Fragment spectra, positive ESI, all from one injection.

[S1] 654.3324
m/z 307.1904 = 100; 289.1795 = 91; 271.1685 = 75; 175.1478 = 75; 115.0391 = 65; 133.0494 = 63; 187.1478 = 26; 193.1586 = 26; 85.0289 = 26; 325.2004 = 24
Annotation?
Likely formula C29H48O15 ([M+NH4]+, ion C29H52NO15+). Confidence 0.97. Eluted at 233 s.
Assigned peaks: 325.2004 C18H29O5+; 307.1904 C18H27O4+; 289.1795 C18H25O3+; 271.1685 C18H23O2+; 193.1586 C13H21O+; 187.1478 C14H19+; 175.1478 C13H19+; 133.0494 C5H9O4+; 115.0391 C5H7O3+; 85.0289 C4H5O2+

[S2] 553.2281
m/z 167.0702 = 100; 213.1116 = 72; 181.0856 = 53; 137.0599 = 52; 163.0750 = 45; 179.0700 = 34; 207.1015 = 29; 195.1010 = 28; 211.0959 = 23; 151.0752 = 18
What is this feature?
The ion is C27H37O12+. Confidence 1.00. Eluted at 259 s.
Assigned peaks: 213.1116 C11H17O4+; 211.0959 C11H15O4+; 207.1015 C12H15O3+; 195.1010 C11H15O3+; 181.0856 C10H13O3+; 179.0700 C10H11O3+; 167.0702 C9H11O3+; 163.0750 C10H11O2+; 151.0752 C9H11O2+; 137.0599 C8H9O2+

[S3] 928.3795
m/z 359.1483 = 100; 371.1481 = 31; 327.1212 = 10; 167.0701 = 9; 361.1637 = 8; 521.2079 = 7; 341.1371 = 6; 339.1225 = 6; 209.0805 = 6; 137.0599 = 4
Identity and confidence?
Likely formula C43H58O21 ([M+NH4]+, ion C43H62NO21+). Likely class: 2-arylbenzofuran flavonoids. Confidence 0.91. Eluted at 256 s.
Assigned peaks: 521.2079 C19H37O16+; 371.1481 C21H23O6+; 361.1637 C20H25O6+; 359.1483 C20H23O6+; 341.1371 C20H21O5+; 339.1225 C20H19O5+; 209.0805 C11H13O4+; 167.0701 C9H11O3+; 137.0599 C8H9O2+

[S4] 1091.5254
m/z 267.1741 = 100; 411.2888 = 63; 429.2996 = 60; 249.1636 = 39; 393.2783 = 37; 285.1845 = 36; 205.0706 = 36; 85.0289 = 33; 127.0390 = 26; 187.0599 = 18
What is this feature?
The ion is C52H83O24+. Likely class: Steroids and steroid derivatives. Confidence 0.98. Eluted at 262 s.
Assigned peaks: 429.2996 C27H41O4+; 411.2888 C27H39O3+; 393.2783 C27H37O2+; 285.1845 C19H25O2+; 267.1741 C19H23O+; 249.1636 C19H21+; 205.0706 C8H13O6+; 187.0599 C8H11O5+; 127.0390 C6H7O3+; 85.0289 C4H5O2+

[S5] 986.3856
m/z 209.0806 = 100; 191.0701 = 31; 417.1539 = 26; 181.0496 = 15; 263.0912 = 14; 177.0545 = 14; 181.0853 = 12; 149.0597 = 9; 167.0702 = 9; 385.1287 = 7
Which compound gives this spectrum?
Likely formula C45H60O23 ([M+NH4]+, ion C45H64NO23+). Likely class: Lignan glycosides. Confidence 0.93. Eluted at 260 s.
Assigned peaks: 417.1539 C22H25O8+; 385.1287 C21H21O7+; 263.0912 C14H15O5+; 209.0806 C11H13O4+; 191.0701 C11H11O3+; 181.0853 C10H13O3+; 181.0496 C9H9O4+; 177.0545 C10H9O3+; 167.0702 C9H11O3+; 149.0597 C9H9O2+

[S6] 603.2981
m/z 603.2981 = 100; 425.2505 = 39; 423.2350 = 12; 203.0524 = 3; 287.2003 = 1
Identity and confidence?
Likely formula C27H48O13 ([M+Na]+, ion C27H48NaO13+). Confidence 0.98. Eluted at 272 s.
Chance of each structure for C27H48O13 [M+Na]+: C=CC(C)(CCC=C(C)CCC(OC1OC(CO)C(O)C(O)C1O)C(C)(C)O)OC1OC(CO)C(O)C(O)C1O (in silico) 13%; C=CC(C)(CCC=C(C)CCC(O)C(C)(C)OC1OC(CO)C(O)C(O)C1O)OC1OC(CO)C(O)C(O)C1O (in silico) 5%; other 82%
Assigned peaks: 603.2981 precursor; 425.2505 C21H38NaO7+; 423.2350 C21H36NaO7+; 203.0524 C6H12NaO6+

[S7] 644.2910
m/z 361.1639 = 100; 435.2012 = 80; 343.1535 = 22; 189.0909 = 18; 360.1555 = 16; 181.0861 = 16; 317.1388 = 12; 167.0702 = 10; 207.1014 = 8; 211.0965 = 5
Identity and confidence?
Likely formula C30H42O14 ([M+NH4]+, ion C30H46NO14+). Confidence 0.99. Eluted at 267 s.
Chance of each structure for C30H42O14 [M+NH4]+: COc1cc(C2Oc3c(OC)cc(CCCO)cc3C2COC2OC(CO)C(O)C(O)C2O)cc(OC)c1OC(CO)CO 34%; other 66%
Assigned peaks: 435.2012 C23H31O8+; 361.1639 C20H25O6+; 360.1555 C20H24O6+•; 343.1535 C20H23O5+; 317.1388 C18H21O5+; 211.0965 C11H15O4+; 207.1014 C12H15O3+; 189.0909 C12H13O2+; 181.0861 C10H13O3+; 167.0702 C9H11O3+

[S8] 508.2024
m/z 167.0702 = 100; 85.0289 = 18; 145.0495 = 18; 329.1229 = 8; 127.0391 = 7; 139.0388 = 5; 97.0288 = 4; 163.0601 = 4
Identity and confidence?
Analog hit: Orcinol gentiobioside | Cc1cc(O)cc(OC2OC(COC3OC(CO)C(O)C(O)C3O)C(O)C(O)C2O)c1 | [M+NH4]+ | delta +42.0106 | +C2H2O. That gives C21H30O13 ([M+NH4]+). Treat the relationship as a lead only. Eluted at 244 s.
Assigned peaks: 329.1229 C15H21O8+; 167.0702 C9H11O3+; 163.0601 C6H11O5+; 145.0495 C6H9O4+; 127.0391 C6H7O3+; 85.0289 C4H5O2+

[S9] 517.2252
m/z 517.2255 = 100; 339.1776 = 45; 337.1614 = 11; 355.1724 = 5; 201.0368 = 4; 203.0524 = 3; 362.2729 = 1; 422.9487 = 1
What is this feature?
Likely formula C22H38O12 ([M+Na]+, ion C22H38NaO12+). Confidence 0.98. Eluted at 226 s.
Chance of each structure for C22H38O12 [M+Na]+: C=CC(C)(CCC=C(C)COC1OC(CO)C(O)C(O)C1O)OC1OC(CO)C(O)C(O)C1O (in silico) 15%; CC(=CCOC1OC(CO)C(O)C(O)C1O)CCC=C(C)COC1OC(CO)C(O)C(O)C1O 13%; other 72%
Assigned peaks: 517.2255 precursor; 355.1724 C16H28NaO7+; 339.1776 C16H28NaO6+; 337.1614 C16H26NaO6+; 203.0524 C6H12NaO6+; 201.0368 C6H10NaO6+

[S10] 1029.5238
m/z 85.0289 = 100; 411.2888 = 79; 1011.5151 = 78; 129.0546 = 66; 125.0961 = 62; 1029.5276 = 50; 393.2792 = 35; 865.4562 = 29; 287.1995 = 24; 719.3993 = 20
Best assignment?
The ion is C51H81O21+. Likely class: Steroids and steroid derivatives. Confidence 1.00. Eluted at 262 s.
Assigned peaks: 1029.5276 precursor; 1011.5151 C51H79O20+ loss of H2O; 865.4562 C45H69O16+; 719.3993 C39H59O12+; 411.2888 C27H39O3+; 393.2792 C27H37O2+; 287.1995 C19H27O2+; 129.0546 C6H9O3+; 125.0961 C8H13O+; 85.0289 C4H5O2+

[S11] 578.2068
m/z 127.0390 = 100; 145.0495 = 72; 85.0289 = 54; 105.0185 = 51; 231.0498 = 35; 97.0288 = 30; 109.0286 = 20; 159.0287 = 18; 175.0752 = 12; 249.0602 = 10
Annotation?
Likely formula C24H32O15 ([M+NH4]+, ion C24H36NO15+). Confidence 0.99. Eluted at 265 s.
Assigned peaks: 249.0602 C9H13O8+; 231.0498 C9H11O7+; 175.0752 C11H11O2+; 159.0287 C6H7O5+; 145.0495 C6H9O4+; 127.0390 C6H7O3+; 109.0286 C6H5O2+; 105.0185 C3H5O4+; 97.0288 C5H5O2+; 85.0289 C4H5O2+

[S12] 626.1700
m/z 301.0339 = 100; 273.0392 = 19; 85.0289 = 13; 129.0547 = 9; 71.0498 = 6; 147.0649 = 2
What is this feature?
Likely formula C27H28O16 ([M+NH4]+, ion C27H32NO16+). Confidence 0.97. Eluted at 262 s.
Assigned peaks: 301.0339 C15H9O7+; 273.0392 C14H9O6+; 129.0547 C6H9O3+; 85.0289 C4H5O2+; 71.0498 C4H7O+

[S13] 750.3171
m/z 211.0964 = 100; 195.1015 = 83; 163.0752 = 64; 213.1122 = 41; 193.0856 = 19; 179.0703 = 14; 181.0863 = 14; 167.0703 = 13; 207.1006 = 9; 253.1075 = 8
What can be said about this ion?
Likely formula C33H48O18 ([M+NH4]+, ion C33H52NO18+). Confidence 0.97. Eluted at 225 s.
Assigned peaks: 253.1075 C13H17O5+; 213.1122 C11H17O4+; 211.0964 C11H15O4+; 207.1006 C12H15O3+; 195.1015 C11H15O3+; 193.0856 C11H13O3+; 181.0863 C10H13O3+; 179.0703 C10H11O3+; 167.0703 C9H11O3+; 163.0752 C10H11O2+

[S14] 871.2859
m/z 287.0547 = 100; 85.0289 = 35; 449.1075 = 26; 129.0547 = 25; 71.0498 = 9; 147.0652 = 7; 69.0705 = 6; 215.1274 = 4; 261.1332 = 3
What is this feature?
The ion is C39H51O22+. Likely class: Flavonoids. Confidence 0.97. Eluted at 260 s.
Assigned peaks: 449.1075 C21H21O11+; 287.0547 C15H11O6+; 147.0652 C6H11O4+; 129.0547 C6H9O3+; 85.0289 C4H5O2+; 71.0498 C4H7O+; 69.0705 C5H9+

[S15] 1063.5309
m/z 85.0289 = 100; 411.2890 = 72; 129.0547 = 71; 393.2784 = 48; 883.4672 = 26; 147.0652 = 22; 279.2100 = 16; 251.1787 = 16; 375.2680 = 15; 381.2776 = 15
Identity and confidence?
The ion is C51H83O23+. Likely class: Steroids and steroid derivatives. Confidence 1.00. Eluted at 237 s.
Assigned peaks: 883.4672 C45H71O17+; 411.2890 C27H39O3+; 393.2784 C27H37O2+; 381.2776 C26H37O2+; 375.2680 C27H35O+; 279.2100 C21H27+; 251.1787 C19H23+; 147.0652 C6H11O4+; 129.0547 C6H9O3+; 85.0289 C4H5O2+

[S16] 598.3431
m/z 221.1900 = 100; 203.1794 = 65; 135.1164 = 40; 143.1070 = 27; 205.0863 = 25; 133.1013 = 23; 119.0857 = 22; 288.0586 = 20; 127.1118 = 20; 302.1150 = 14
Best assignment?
Likely formula C27H48O13 ([M+NH4]+, ion C27H52NO13+). Confidence 0.94. Eluted at 272 s.
Assigned peaks: 302.1150 C17H18O5+•; 221.1900 C15H25O+; 205.0863 C12H13O3+; 203.1794 C15H23+; 143.1070 C8H15O2+; 135.1164 C10H15+; 133.1013 C10H13+; 127.1118 C8H15O+; 119.0857 C9H11+

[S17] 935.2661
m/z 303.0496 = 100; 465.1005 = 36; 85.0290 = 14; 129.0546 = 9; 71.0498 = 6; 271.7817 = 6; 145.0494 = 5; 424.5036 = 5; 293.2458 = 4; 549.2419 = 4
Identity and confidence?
Likely formula C39H50O26 ([M+H]+, ion C39H51O26+). Likely class: Flavonoids. Confidence 0.97. Eluted at 203 s.
Chance of each structure for C39H50O26 [M+H]+: CC1OC(OCC2OC(Oc3c(-c4ccc(O)c(O)c4)oc4cc(OC5OC(CO)C(O)C(O)C5O)cc(O)c4c3=O)C(OC3OC(CO)C(O)C(O)C3O)C(O)C2O)C(O)C(O)C1O (in silico) 6%; CC1OC(OCC2OC(Oc3c(-c4ccc(O)c(O)c4)oc4cc(OC5OC(CO)C(O)C(O)C5OC5OC(CO)C(O)C(O)C5O)cc(O)c4c3=O)C(O)C(O)C2O)C(O)C(O)C1O 5%; CC1OC(OCC2OC(OC3C(OC4C(Oc5c(-c6ccc(O)c(O)c6)oc6cc(O)cc(O)c6c5=O)OC(CO)C(O)C4O)OC(CO)C(O)C3O)C(O)C(O)C2O)C(O)C(O)C1O 4%; CC1OC(Oc2c(-c3ccc(O)c(O)c3)oc3cc(OC4OC(COC5OC(CO)C(O)C(O)C5O)C(O)C(O)C4O)cc(O)c3c2=O)C(O)C(O)C1OC1OC(CO)C(O)C(O)C1O 4%; other 81%
Assigned peaks: 303.0496 C15H11O7+; 145.0494 C6H9O4+; 129.0546 C6H9O3+; 85.0290 C4H5O2+; 71.0498 C4H7O+

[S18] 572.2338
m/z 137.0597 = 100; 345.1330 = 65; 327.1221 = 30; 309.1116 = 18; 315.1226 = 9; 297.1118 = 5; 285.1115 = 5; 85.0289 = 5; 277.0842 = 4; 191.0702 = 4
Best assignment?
Likely formula C26H34O13 ([M+NH4]+, ion C26H38NO13+). Confidence 0.99. Eluted at 195 s.
Chance of each structure for C26H34O13 [M+NH4]+: COc1cc(C2OCC(O)(Cc3ccc(OC4OC(CO)C(O)C(O)C4O)c(OC)c3)C2(O)CO)ccc1O 6%; COc1cc(CC2(O)COC(c3ccc(OC4OC(CO)C(O)C(O)C4O)c(OC)c3)C2(O)CO)ccc1O 4%; other 90%
Assigned peaks: 345.1330 C19H21O6+; 315.1226 C18H19O5+; 309.1116 C19H17O4+; 297.1118 C18H17O4+; 285.1115 C17H17O4+; 137.0597 C8H9O2+; 85.0289 C4H5O2+

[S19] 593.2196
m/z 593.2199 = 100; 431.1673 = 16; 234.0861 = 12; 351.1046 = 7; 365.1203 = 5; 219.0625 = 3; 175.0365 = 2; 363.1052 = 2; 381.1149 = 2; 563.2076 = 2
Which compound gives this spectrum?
Likely formula C27H38O13 ([M+Na]+, ion C27H38NaO13+). Likely class: Lignan glycosides. Confidence 0.99. Eluted at 249 s.
Chance of each structure for C27H38O13 [M+Na]+: COc1cc(C(O)C(CO)Oc2c(OC)cc(CCCO)cc2OC)ccc1OC1OC(CO)C(O)C(O)C1O 43%; other 57%
Assigned peaks: 593.2199 precursor; 431.1673 C21H28NaO8+; 381.1149 C16H22NaO9+; 365.1203 C16H22NaO8+; 363.1052 C16H20NaO8+; 351.1046 C15H20NaO8+; 234.0861 C11H15NaO4+•; 219.0625 C10H12NaO4+; 175.0365 C8H8NaO3+

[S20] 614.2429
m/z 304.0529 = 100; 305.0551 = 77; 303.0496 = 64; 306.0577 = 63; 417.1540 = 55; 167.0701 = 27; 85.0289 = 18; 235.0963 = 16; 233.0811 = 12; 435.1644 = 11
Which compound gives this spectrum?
Likely formula C28H36O14 ([M+NH4]+, ion C28H40NO14+). Likely class: Lignan glycosides. Confidence 0.90. Eluted at 261 s.
Chance of each structure for C28H36O14 [M+NH4]+: COc1cc(C2OCC(C(=O)c3c(OC)cc(OC4OC(CO)C(O)C(O)C4O)cc3OC)C2CO)cc(OC)c1O 6%; COc1cc(C2OC(C(=O)c3cc(OC)c(OC4OC(CO)C(O)C(O)C4O)c(OC)c3)CC2CO)cc(OC)c1O 6%; COc1cc(C2OCC3(OC4OC(CO)C(O)C(O)C4O)C(c4cc(OC)c(O)c(OC)c4)OCC23)cc(OC)c1O 5%; other 83%
Assigned peaks: 435.1644 C22H27O9+; 417.1540 C22H25O8+; 306.0577 C11H14O10+•; 303.0496 C15H11O7+; 235.0963 C13H15O4+; 233.0811 C13H13O4+; 167.0701 C9H11O3+; 85.0289 C4H5O2+

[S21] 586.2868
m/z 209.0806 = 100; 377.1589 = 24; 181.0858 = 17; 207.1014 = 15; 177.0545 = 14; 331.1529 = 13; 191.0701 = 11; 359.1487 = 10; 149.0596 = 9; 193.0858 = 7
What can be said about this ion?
Likely formula C28H40O12 ([M+NH4]+, ion C28H44NO12+). Confidence 0.93. Eluted at 247 s.
Assigned peaks: 377.1589 C20H25O7+; 331.1529 C19H23O5+; 209.0806 C11H13O4+; 207.1014 C12H15O3+; 193.0858 C11H13O3+; 191.0701 C11H11O3+; 181.0858 C10H13O3+; 177.0545 C10H9O3+; 149.0596 C9H9O2+

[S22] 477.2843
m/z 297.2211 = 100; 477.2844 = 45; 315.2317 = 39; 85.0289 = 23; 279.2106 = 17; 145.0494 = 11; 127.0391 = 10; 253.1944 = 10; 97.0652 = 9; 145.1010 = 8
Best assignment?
The ion is C27H41O7+. Likely class: Steroids and steroid derivatives. Confidence 1.00. Eluted at 253 s.
Assigned peaks: 477.2844 precursor; 315.2317 C21H31O2+; 297.2211 C21H29O+; 279.2106 C21H27+; 253.1944 C19H25+; 145.1010 C11H13+; 145.0494 C6H9O4+; 127.0391 C6H7O3+; 97.0652 C6H9O+; 85.0289 C4H5O2+

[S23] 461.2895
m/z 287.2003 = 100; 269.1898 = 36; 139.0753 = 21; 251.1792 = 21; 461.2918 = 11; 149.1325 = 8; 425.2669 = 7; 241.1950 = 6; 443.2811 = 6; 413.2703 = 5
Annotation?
The ion is C27H41O6+. Likely class: Steroids and steroid derivatives. Confidence 1.00. Eluted at 268 s.
Assigned peaks: 461.2918 precursor; 287.2003 C19H27O2+; 269.1898 C19H25O+; 251.1792 C19H23+; 241.1950 C18H25+; 149.1325 C11H17+; 139.0753 C8H11O2+

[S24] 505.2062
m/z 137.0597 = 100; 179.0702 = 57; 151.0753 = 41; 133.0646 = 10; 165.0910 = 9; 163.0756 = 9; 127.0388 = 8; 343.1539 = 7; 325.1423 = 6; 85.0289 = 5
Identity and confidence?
The ion is C26H33O10+. Confidence 0.98. Eluted at 243 s.
Assigned peaks: 343.1539 C20H23O5+; 325.1423 C20H21O4+; 179.0702 C10H11O3+; 165.0910 C10H13O2+; 163.0756 C10H11O2+; 151.0753 C9H11O2+; 137.0597 C8H9O2+; 133.0646 C9H9O+; 127.0388 C6H7O3+; 85.0289 C4H5O2+

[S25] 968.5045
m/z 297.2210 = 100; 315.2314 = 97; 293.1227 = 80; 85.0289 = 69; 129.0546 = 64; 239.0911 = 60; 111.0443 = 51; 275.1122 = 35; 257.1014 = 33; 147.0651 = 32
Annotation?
Likely formula C45H74O21 ([M+NH4]+, ion C45H78NO21+). Likely class: Steroids and steroid derivatives. Confidence 0.99. Eluted at 232 s.
Assigned peaks: 315.2314 C21H31O2+; 297.2210 C21H29O+; 293.1227 C12H21O8+; 275.1122 C12H19O7+; 257.1014 C12H17O6+; 239.0911 C12H15O5+; 147.0651 C6H11O4+; 129.0546 C6H9O3+; 111.0443 C6H7O2+; 85.0289 C4H5O2+

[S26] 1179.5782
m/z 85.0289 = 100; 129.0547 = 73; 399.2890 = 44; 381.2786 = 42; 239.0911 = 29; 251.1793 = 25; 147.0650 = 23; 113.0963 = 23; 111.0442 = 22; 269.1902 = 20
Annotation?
The ion is C56H91O26+. Confidence 1.00. Eluted at 240 s.
Assigned peaks: 399.2890 C26H39O3+; 381.2786 C26H37O2+; 269.1902 C19H25O+; 251.1793 C19H23+; 239.0911 C12H15O5+; 147.0650 C6H11O4+; 129.0547 C6H9O3+; 113.0963 C7H13O+; 111.0442 C6H7O2+; 85.0289 C4H5O2+

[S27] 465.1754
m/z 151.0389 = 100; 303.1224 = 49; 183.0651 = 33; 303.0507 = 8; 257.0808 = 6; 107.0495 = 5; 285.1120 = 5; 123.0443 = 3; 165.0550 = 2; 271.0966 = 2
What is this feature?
Ion formula probably C23H29O10+. Confidence 0.85. Eluted at 256 s.
Assigned peaks: 303.1224 C17H19O5+; 303.0507 C15H11O7+; 285.1120 C17H17O4+; 257.0808 C15H13O4+; 183.0651 C9H11O4+; 151.0389 C8H7O3+; 107.0495 C7H7O+

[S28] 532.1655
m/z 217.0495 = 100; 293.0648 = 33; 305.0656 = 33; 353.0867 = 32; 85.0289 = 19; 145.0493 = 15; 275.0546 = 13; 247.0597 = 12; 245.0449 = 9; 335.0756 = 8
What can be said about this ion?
Likely formula C22H26O14 ([M+NH4]+, ion C22H30NO14+). Confidence 0.97. Eluted at 216 s.
Assigned peaks: 353.0867 C16H17O9+; 335.0756 C16H15O8+; 305.0656 C15H13O7+; 293.0648 C14H13O7+; 275.0546 C14H11O6+; 247.0597 C13H11O5+; 245.0449 C13H9O5+; 217.0495 C12H9O4+; 145.0493 C6H9O4+; 85.0289 C4H5O2+

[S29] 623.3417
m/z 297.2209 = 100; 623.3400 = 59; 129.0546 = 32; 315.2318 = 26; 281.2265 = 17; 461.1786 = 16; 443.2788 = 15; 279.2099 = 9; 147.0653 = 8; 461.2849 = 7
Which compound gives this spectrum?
The ion is C33H51O11+. Likely class: Steroids and steroid derivatives. Confidence 0.98. Eluted at 253 s.
Assigned peaks: 623.3400 precursor; 443.2788 C27H39O5+; 315.2318 C21H31O2+; 297.2209 C21H29O+; 281.2265 C21H29+; 279.2099 C21H27+; 147.0653 C6H11O4+; 129.0546 C6H9O3+

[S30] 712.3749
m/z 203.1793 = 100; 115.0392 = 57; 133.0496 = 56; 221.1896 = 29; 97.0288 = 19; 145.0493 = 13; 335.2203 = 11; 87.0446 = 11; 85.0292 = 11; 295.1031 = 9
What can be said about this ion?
Likely formula C32H54O16 ([M+NH4]+, ion C32H58NO16+). Likely class: Prenol lipids. Confidence 0.94. Eluted at 269 s.
Assigned peaks: 295.1031 C11H19O9+; 221.1896 C15H25O+; 203.1793 C15H23+; 145.0493 C6H9O4+; 133.0496 C5H9O4+; 115.0392 C5H7O3+; 97.0288 C5H5O2+; 87.0446 C4H7O2+; 85.0292 C4H5O2+

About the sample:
Source: Arisaema triphyllum
Acquired on: Orbitrap Fusion
Setting: botanical garden, adult live plants
Material: stem
Project: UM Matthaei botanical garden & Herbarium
